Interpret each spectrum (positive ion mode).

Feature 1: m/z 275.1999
55.055, 43 <C4H7+>; 69.070, 53 <C5H9+>; 81.070, 79 <C6H9+>; 83.086, 46 <C6H11+>; 91.054, 53 <C7H7+>; 93.070, 67 <C7H9+>; 95.085, 66 <C7H11+>; 105.070, 294 <C8H9+>; 112.904, 39; 119.085, 141 <C9H11+>; 131.085, 71 <C10H11+>; 133.101, 232 <C10H13+>; 145.101, 155 <C11H13+>; 147.117, 262 <C11H15+>; 149.096, 43 <C10H13O+>; 159.116, 63 <C12H15+>; 257.189, 57 <C18H25O+ loss of H2O>; 275.200, 999 <C18H27O2+ (precursor)>
Interpretation: Ion formula C18H27O2+; adduct and structure open. Class: Fatty Acyls. It comes off at 3.4 min.

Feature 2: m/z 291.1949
55.055, 95 <C4H7+>; 67.055, 154 <C5H7+>; 79.054, 119 <C6H7+>; 81.070, 151 <C6H9+>; 93.070, 144 <C7H9+>; 95.049, 130 <C6H7O+>; 95.085, 99 <C7H11+>; 105.070, 130 <C8H9+>; 107.085, 129 <C8H11+>; 109.065, 99 <C7H9O+>; 119.085, 137 <C9H11+>; 131.085, 156 <C10H11+>; 135.080, 126 <C9H11O+>; 145.101, 162 <C11H13+>; 149.096, 136 <C10H13O+>; 161.096, 111 <C11H13O+>; 273.184, 321 <C18H25O2+ loss of H2O>; 291.194, 999 <C18H27O3+ (precursor)>
Interpretation: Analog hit: FA 18:2;O3 | [M+H-2H2O]+ | delta -2.0157 | -H2. That gives C18H27O3+. Treat the relationship as a lead only. It comes off at 3.4 min.

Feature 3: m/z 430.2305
70.065, 52 <C4H8N+>; 138.052, 17 <C5H9NNaO2+>; 236.126, 283 <C11H19NNaO3+>; 333.178, 409 <C16H26N2NaO4+ loss of C5H7NO>; 385.192, 49; 430.230, 999 <C21H33N3NaO5+ (precursor)>
Interpretation: C21H33N3NaO5+; most likely C21H33N3O5 as [M+Na]+. No structure assigned. It comes off at 3.5 min.

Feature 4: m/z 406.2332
84.081, 68 <C5H10N+>; 86.096, 269 <C5H12N+>; 100.076, 76 <C5H10NO+>; 112.112, 252 <C7H14N+>; 126.128, 74 <C8H16N+>; 127.087, 77 <C6H11N2O+>; 169.133, 431 <C9H17N2O+>; 197.129, 81 <C10H17N2O2+>; 213.160, 999 <C11H21N2O2+>; 241.154, 163 <C12H21N2O3+>
Interpretation: C21H32N3O5+; most likely C21H31N3O5 as [M+H]+. No structure assigned. It comes off at 3.5 min.

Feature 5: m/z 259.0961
107.049, 144 <C7H7O+>; 139.039, 999 <C7H7O3+>; 153.054, 106 <C8H9O3+>; 259.096, 131 <C15H15O4+ (precursor)>
Interpretation: Ion formula C15H15O4+; adduct and structure open. It comes off at 3.5 min.

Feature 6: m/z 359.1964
130.065, 41 <C9H8N+>; 168.081, 103 <C12H10N+>; 180.081, 43 <C13H10N+>; 282.148, 44 <C18H20NO2+ loss of C2H7NO2>; 286.180, 82 <C18H24NO2+ loss of C2H3NO2>; 287.177, 41; 296.163, 100; 298.179, 121 <C19H24NO2+ loss of CH3NO2>; 315.206, 46 <C19H27N2O2+ loss of CO2>; 324.159, 413 <C20H22NO3+ loss of H2O + NH3>; 342.169, 999 <C20H24NO4+ loss of NH3>; 343.173, 86; 359.197, 129 <C20H27N2O4+ (precursor)>
Interpretation: C20H27N2O4+; most likely C20H26N2O4 as [M+H]+. No structure assigned. It comes off at 3.6 min.
Candidates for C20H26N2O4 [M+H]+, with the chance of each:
- O=C(O)CCCCCCCC1NC(C(=O)O)Cc2c1[nH]c1ccccc21 (in silico), p=0.17
- none of these, p=0.83

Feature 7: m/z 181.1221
56.965, 186; 65.039, 242 <C5H5+>; 67.054, 176 <C5H7+>; 82.041, 94; 85.028, 166 <C4H5O2+ loss of C7H12>; 93.070, 88 <C7H9+ loss of C4H8O2>; 110.036, 88; 111.081, 90 <C7H11O+ loss of C4H6O>; 116.972, 204; 121.065, 106 <C8H9O+ loss of C3H8O>; 121.101, 189 <C9H13+ loss of C2H4O2>; 125.059, 86 <C7H9O2+ loss of C4H8>; 135.116, 83 <C10H15+ loss of CH2O2>; 137.060, 999 <C8H9O2+ loss of C3H8>; 142.026, 244; 163.111, 180 <C11H15O+ loss of H2O>; 171.065, 101; 181.122, 206 <C11H17O2+ (precursor)>
Interpretation: Ion formula C11H17O2+; adduct and structure open. It comes off at 3.6 min.

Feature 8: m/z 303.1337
124.076, 248 <C7H10NO+>; 180.102, 999 <C10H14NO2+>; 229.133, 174 <C14H17N2O+ loss of C2H2O3>; 243.114, 93; 257.128, 824 <C15H17N2O2+ loss of CH2O2>; 285.123, 337 <C16H17N2O3+ loss of H2O>; 303.136, 131 <C16H19N2O4+ (precursor)>
Interpretation: C16H19N2O4+; most likely C16H18N2O4 as [M+H]+. No structure assigned. It comes off at 3.6 min.
Candidates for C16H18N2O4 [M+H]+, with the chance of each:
- C=CC1=C(C)C(=CC2=C(C)C(CCC(=O)O)C(=O)N2)NC1=O, p=0.17
- none of these, p=0.83

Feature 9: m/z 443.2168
72.081, 45; 145.028, 249 <C9H5O2+>; 177.054, 999 <C10H9O3+>; 248.065, 128; 250.143, 111 <C14H20NO3+>; 267.170, 316 <C14H23N2O3+>
Interpretation: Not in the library, but it fragments like Diferuloyl putrescine (COc1cc(C=CC(=O)NCCCCNC(=O)C=Cc2ccc(O)c(OC)c2)ccc1O) offset by +2.0157 = +H2. Formula C24H30N2O6, [M+H]+. Suggests two more hydrogens (a reduced form). The link is tentative. It comes off at 3.6 min.

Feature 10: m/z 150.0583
56.050, 999 <C3H6N+ loss of C2H6O2S>; 61.011, 379 <C2H5S+ loss of C3H7NO2>; 67.055, 180 <C5H7+ loss of H5NO2S>; 73.029, 235 <C3H5O2+ loss of C2H7NS>; 79.054, 267; 81.070, 322; 91.054, 201; 93.070, 593; 95.049, 82; 95.086, 132; 102.055, 213 <C4H8NO2+ loss of CH4S>; 104.053, 837 <C4H10NS+ loss of CH2O2>; 105.069, 85; 107.049, 151; 107.086, 450; 121.065, 154; 121.101, 312; 133.032, 581 <C5H9O2S+ loss of NH3>
Interpretation: C5H11NO2S, seen as [M+H]+; assigned to Methionine, CSCCC(N)C(=O)O. Class: Carboxylic acids and derivatives. It comes off at 3.6 min.
Candidates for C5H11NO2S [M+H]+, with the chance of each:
- Methionine, CSCCC(N)C(=O)O, p=0.97
- none of these, p=0.03

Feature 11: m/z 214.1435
70.065, 720 <C4H8N+>; 71.086, 46 <C5H11+>; 81.070, 261 <C6H9+>; 116.071, 999 <C5H10NO2+ loss of C6H10O>; 129.048, 136; 145.042, 135; 157.101, 64; 171.118, 52; 195.131, 61; 214.144, 155 <C11H20NO3+ (precursor)>
Interpretation: C11H20NO3+; most likely C11H19NO3 as [M+H]+. No structure assigned. Class: Carboxylic acids and derivatives. It comes off at 3.6 min.
Candidates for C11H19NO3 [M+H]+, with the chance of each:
- 1-(4-methylpentanoyl)pyrrolidine-2-carboxylic acid, CC(C)CCC(=O)N1CCCC1C(=O)O (in silico), p=0.11
- 1-hexanoylpyrrolidine-2-carboxylic acid, CCCCCC(=O)N1CCCC1C(=O)O, p=0.08
- none of these, p=0.81

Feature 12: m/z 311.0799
68.050, 84; 92.049, 55 <C6H6N+>; 108.044, 465 <C6H6NO+>; 155.069, 56; 156.011, 779 <C6H6NO2S+>; 156.077, 950 <C6H10N3O2+>; 173.058, 49; 218.023, 134 <C6H8N3O4S+ loss of C6H7N>; 230.079, 38; 245.103, 217 <C12H13N4O2+ loss of H2O2S>; 311.080, 999 <C12H15N4O4S+ (precursor)>
Interpretation: Neutral formula C12H14N4O4S ([M+H]+); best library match Sulfadimethoxine, SMILES COc1cc(NS(=O)(=O)c2ccc(N)cc2)nc(OC)n1. Alternative with the same formula: Sulfadoxine (COc1ncnc(NS(=O)(=O)c2ccc(N)cc2)c1OC). Class: Benzenoids > Benzene and substituted derivatives. It comes off at 3.6 min.

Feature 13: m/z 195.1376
57.070, 133 <C4H9+>; 69.070, 76 <C5H9+>; 79.054, 660 <C6H7+>; 81.070, 102 <C6H9+>; 83.049, 162 <C5H7O+>; 93.070, 641 <C7H9+>; 97.065, 77 <C6H9O+ loss of C6H10O>; 107.049, 83 <C7H7O+ loss of C5H12O>; 107.085, 246 <C8H11+ loss of C4H8O2>; 125.060, 226 <C7H9O2+ loss of C5H10>; 133.101, 85 <C10H13+ loss of C2H6O2>; 135.044, 57; 135.117, 999 <C10H15+ loss of C2H4O2>; 139.075, 121 <C8H11O2+ loss of C4H8>; 149.132, 111 <C11H17+ loss of CH2O2>; 153.127, 56 <C10H17O+ loss of C2H2O>; 177.127, 92 <C12H17O+ loss of H2O>; 195.138, 52 <C12H19O2+ (precursor)>
Interpretation: Ion formula C12H19O2+; adduct and structure open. It comes off at 3.6 min.

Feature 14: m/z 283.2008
76.938, 54; 82.065, 852 <C5H8N+>; 84.081, 999 <C5H10N+>; 98.060, 76 <C5H8NO+>; 108.081, 69 <C7H10N+>; 123.080, 68 <C8H11O+>; 124.075, 82 <C7H10NO+>; 130.086, 270 <C6H12NO2+>; 156.139, 73 <C9H18NO+>; 169.085, 96 <C9H13O3+>; 183.790, 57; 219.186, 235 <C14H23N2+ loss of CH2O2 + H2O>; 237.161, 96; 237.196, 567 <C14H25N2O+ loss of CH2O2>; 267.817, 59; 283.200, 400 <C15H27N2O3+ (precursor)>
Interpretation: Ion formula C15H27N2O3+; adduct and structure open. Class: Carboxylic acids and derivatives. It comes off at 3.6 min.

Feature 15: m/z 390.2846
86.060, 208; 104.070, 999; 204.159, 75 <C10H22NO3+>; 390.284, 102 <C20H40NO6+ (precursor)>
Interpretation: Ion formula probably C20H40NO6+. This ion alone may not settle the call. It comes off at 3.7 min.

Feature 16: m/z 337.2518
81.070, 67 <C6H9+>; 85.065, 53 <C5H9O+>; 199.148, 75 <C15H19+>; 209.132, 999 <C16H17+>; 227.143, 448 <C16H19O+>; 237.164, 44 <C18H21+>; 249.163, 46 <C19H21+ loss of C5H12O>; 319.241, 536 <C24H31+ loss of H2O>; 337.252, 893 <C24H33O+ (precursor)>
Interpretation: Ion formula probably C24H33O+. It comes off at 3.7 min.

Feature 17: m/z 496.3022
86.096, 145 <C5H12N+>; 104.107, 196 <C5H14NO+>; 125.000, 57 <C2H6O4P+>; 184.073, 999 <C5H15NO4P+>
Interpretation: Lipid PC 15:0 (C23H46NO8P, [M+H]+); chains and positions are not fixed. It comes off at 3.7 min.

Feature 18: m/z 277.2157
67.055, 251 <C5H7+>; 69.070, 55 <C5H9+>; 79.054, 237 <C6H7+>; 81.070, 237 <C6H9+>; 83.086, 98 <C6H11+>; 93.070, 435 <C7H9+>; 95.085, 198 <C7H11+>; 105.070, 104 <C8H9+>; 107.085, 308 <C8H11+>; 109.101, 113 <C8H13+>; 121.101, 309 <C9H13+>; 131.085, 58 <C10H11+>; 135.117, 306 <C10H15+>; 147.117, 55 <C11H15+>; 149.132, 133 <C11H17+>; 161.132, 145 <C12H17+>; 259.206, 57 <C18H27O+ loss of H2O>; 277.216, 999 <C18H29O2+ (precursor)>
Interpretation: Ion formula C18H29O2+; adduct and structure open. It comes off at 3.8 min.

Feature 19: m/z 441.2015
145.028, 233 <C9H5O2+>; 177.054, 999 <C10H9O3+>; 265.154, 263 <C14H21N2O3+>
Interpretation: [M+H]+ of C24H28N2O6. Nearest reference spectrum Diferuloyl putrescine, COc1cc(C=CC(=O)NCCCCNC(=O)C=Cc2ccc(O)c(OC)c2)ccc1O; the fit is partial, so an isomer is as likely. It comes off at 3.8 min.

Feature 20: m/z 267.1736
81.070, 76 <C6H9+>; 95.085, 75 <C7H11+>; 169.101, 120 <C13H13+ loss of C6H10O>; 173.096, 140 <C12H13O+ loss of C7H10>; 183.116, 75 <C14H15+ loss of C5H8O>; 187.111, 93 <C13H15O+ loss of C6H8>; 197.096, 111 <C14H13O+ loss of C5H10>; 207.117, 65 <C16H15+ loss of C3H8O>; 209.132, 195 <C16H17+ loss of C3H6O>; 210.139, 71; 211.111, 999 <C15H15O+ loss of C4H8>; 225.127, 118 <C16H17O+ loss of C3H6>; 249.164, 109 <C19H21+ loss of H2O>; 267.174, 559 <C19H23O+ (precursor)>
Interpretation: Ion formula C19H23O+; adduct and structure open. It comes off at 3.8 min.

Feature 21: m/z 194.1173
58.066, 167 <C3H8N+>; 71.952, 62; 91.054, 34 <C7H7+>; 95.049, 25 <C6H7O+ loss of C5H9NO>; 105.070, 24 <C8H9+ loss of C3H7NO2>; 107.049, 26 <C7H7O+ loss of C4H9NO>; 133.101, 29 <C10H13+ loss of CH3NO2>; 135.044, 572 <C8H7O2+ loss of C3H9N>; 135.117, 26 <C10H15+ loss of CHNO2>; 194.117, 999 <C11H16NO2+ (precursor)>
Interpretation: Ion formula C11H16NO2+; adduct and structure open. It comes off at 3.8 min.
Candidates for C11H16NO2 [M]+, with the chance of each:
- (4-carboxyphenyl)methyl-trimethylazanium, C[N+](C)(C)Cc1ccc(C(=O)O)cc1, p=0.30
- none of these, p=0.70

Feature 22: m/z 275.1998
67.054, 54 <C5H7+>; 79.054, 34 <C6H7+>; 81.070, 111 <C6H9+>; 91.054, 144 <C7H7+>; 93.070, 53 <C7H9+>; 95.085, 107 <C7H11+>; 105.070, 212 <C8H9+>; 119.086, 191 <C9H11+>; 123.080, 34 <C8H11O+>; 131.085, 48 <C10H11+>; 133.101, 202 <C10H13+>; 145.101, 45 <C11H13+>; 147.117, 207 <C11H15+>; 159.117, 105 <C12H15+>; 173.133, 37 <C13H17+>; 177.127, 39 <C12H17O+ loss of C6H10O>; 257.190, 50 <C18H25O+ loss of H2O>; 275.200, 999 <C18H27O2+ (precursor)>
Interpretation: Ion formula C18H27O2+; adduct and structure open. It comes off at 3.9 min.

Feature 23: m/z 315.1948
93.070, 45 <C7H9+>; 125.061, 25; 131.085, 31 <C10H11+>; 135.966, 27; 145.101, 499 <C11H13+>; 195.117, 27 <C15H15+>; 209.133, 30 <C16H17+>; 236.157, 37; 251.180, 63 <C19H23+ loss of CH2O2 + H2O>; 297.185, 35 <C20H25O2+ loss of H2O>; 300.063, 32; 315.195, 999 <C20H27O3+ (precursor)>
Interpretation: Ion formula C20H27O3+; adduct and structure open. It comes off at 3.9 min.

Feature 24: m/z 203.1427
79.055, 28 <C6H7+>; 81.070, 25 <C6H9+>; 91.915, 27; 95.085, 42 <C7H11+>; 105.070, 36 <C8H9+ loss of C6H10O>; 107.085, 49 <C8H11+ loss of C6H8O>; 109.101, 32 <C8H13+ loss of C6H6O>; 119.085, 139 <C9H11+ loss of C5H8O>; 121.101, 28 <C9H13+ loss of C5H6O>; 133.101, 61 <C10H13+ loss of C4H6O>; 143.085, 33 <C11H11+ loss of C3H8O>; 147.080, 144 <C10H11O+ loss of C4H8>; 147.117, 126 <C11H15+ loss of C3H4O>; 161.096, 131 <C11H13O+ loss of C3H6>; 161.132, 40 <C12H17+ loss of C2H2O>; 185.132, 39 <C14H17+ loss of H2O>; 192.803, 26; 203.143, 999 <C14H19O+ (precursor)>
Interpretation: Ion formula C14H19O+; adduct and structure open. It comes off at 3.9 min.

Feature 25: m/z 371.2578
81.070, 97 <C6H9+>; 93.070, 89 <C7H9+>; 95.085, 139 <C7H11+>; 105.070, 79 <C8H9+>; 107.085, 72 <C8H11+>; 145.101, 114 <C11H13+>; 157.101, 123 <C12H13+>; 159.117, 114 <C12H15+>; 171.117, 71 <C13H15+>; 175.111, 70 <C12H15O+>; 197.132, 115 <C15H17+>; 211.148, 100 <C16H19+>; 225.163, 87 <C17H21+>; 317.225, 88 <C24H29+ loss of 3 H2O>; 335.237, 176 <C24H31O+ loss of 2 H2O>; 353.247, 999 <C24H33O2+ loss of H2O>; 354.251, 115; 371.258, 686 <C24H35O3+ (precursor)>
Interpretation: Ion formula C24H35O3+; adduct and structure open. It comes off at 3.9 min.

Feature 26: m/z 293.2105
55.055, 92 <C4H7+>; 67.055, 172 <C5H7+>; 81.070, 238 <C6H9+>; 93.070, 171 <C7H9+>; 95.049, 420 <C6H7O+>; 95.085, 246 <C7H11+>; 99.080, 99 <C6H11O+>; 107.085, 91 <C8H11+>; 119.085, 171 <C9H11+>; 137.060, 80 <C8H9O2+>; 145.101, 139 <C11H13+>; 149.096, 173 <C10H13O+>; 151.112, 683 <C10H15O+>; 163.112, 198 <C11H15O+>; 177.127, 162 <C12H17O+>; 223.132, 226 <C13H19O3+ loss of C5H10>; 275.199, 330; 293.210, 999 <C18H29O3+ (precursor)>
Interpretation: Ion formula C18H29O3+; adduct and structure open. It comes off at 4.0 min.

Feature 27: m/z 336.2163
60.081, 69 <C3H10N+>; 85.028, 999 <C4H5O2+>; 105.070, 81 <C8H9+>; 147.117, 219 <C11H15+>; 175.111, 74 <C12H15O+>; 209.133, 65 <C16H17+>; 277.143, 78 <C16H21O4+ loss of C3H9N>; 336.216, 267 <C19H30NO4+ (precursor)>
Interpretation: Ion formula C19H30NO4+; adduct and structure open. Class: Fatty Acyls. It comes off at 4.0 min.

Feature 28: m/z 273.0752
95.049, 177 <C6H7O+>; 107.049, 320 <C7H7O+>; 123.044, 999 <C7H7O2+>; 151.039, 300 <C8H7O3+>; 153.018, 116 <C7H5O4+>; 179.034, 491 <C9H7O4+ loss of C6H6O>; 227.070, 182 <C14H11O3+ loss of CH2O2>; 255.065, 278 <C15H11O4+ loss of H2O>; 273.075, 860 <C15H13O5+ (precursor)>
Interpretation: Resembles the [M+H]+ spectrum of Dihydrodaidzein (O=C1c2ccc(O)cc2OCC1c1ccc(O)cc1, m/z 257.0808); the precursor differs by +O. So [M+H]+ of C15H12O5. Suggests an extra oxygen (hydroxylated or oxidized form). The link is tentative. It comes off at 4.0 min.

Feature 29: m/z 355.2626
79.055, 48 <C6H7+>; 81.070, 55 <C6H9+>; 93.070, 105 <C7H9+>; 105.070, 66 <C8H9+>; 107.086, 100 <C8H11+>; 109.101, 90 <C8H13+>; 121.101, 190 <C9H13+>; 133.101, 102 <C10H13+>; 135.117, 116 <C10H15+>; 145.102, 57 <C11H13+>; 147.117, 73 <C11H15+>; 159.117, 86 <C12H15+>; 173.133, 56 <C13H17+>; 191.015, 49; 213.164, 81 <C16H21+>; 247.857, 57; 293.212, 70; 355.262, 999 <C24H35O2+ (precursor)>
Interpretation: Ion formula C24H35O2+; adduct and structure open. It comes off at 4.1 min.
Candidates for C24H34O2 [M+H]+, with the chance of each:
- CC(=O)OC1CCC2(C)C(CCC3C2CCC24C=C=CCC2CCC34)C1, p=0.23
- CC(C=CC(=O)O)C1CCC2C3C=CC4=CCCCC4(C)C3CCC12C (in silico), p=0.04
- none of these, p=0.73

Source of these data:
Organism: Mus musculus
Instrument: Q Exactive
Sample: time: pre sleep deprivation; extract: methanol-water (1:1); latitude and longitude as deposited: 42.06 N, 87.67 W; strain: C57BL/6N; sleep: ad libitum; method: C18 reverse phase, positive mode, Q Exactive; treatment: MV; material: stool
Title: ONR Primary - Stool
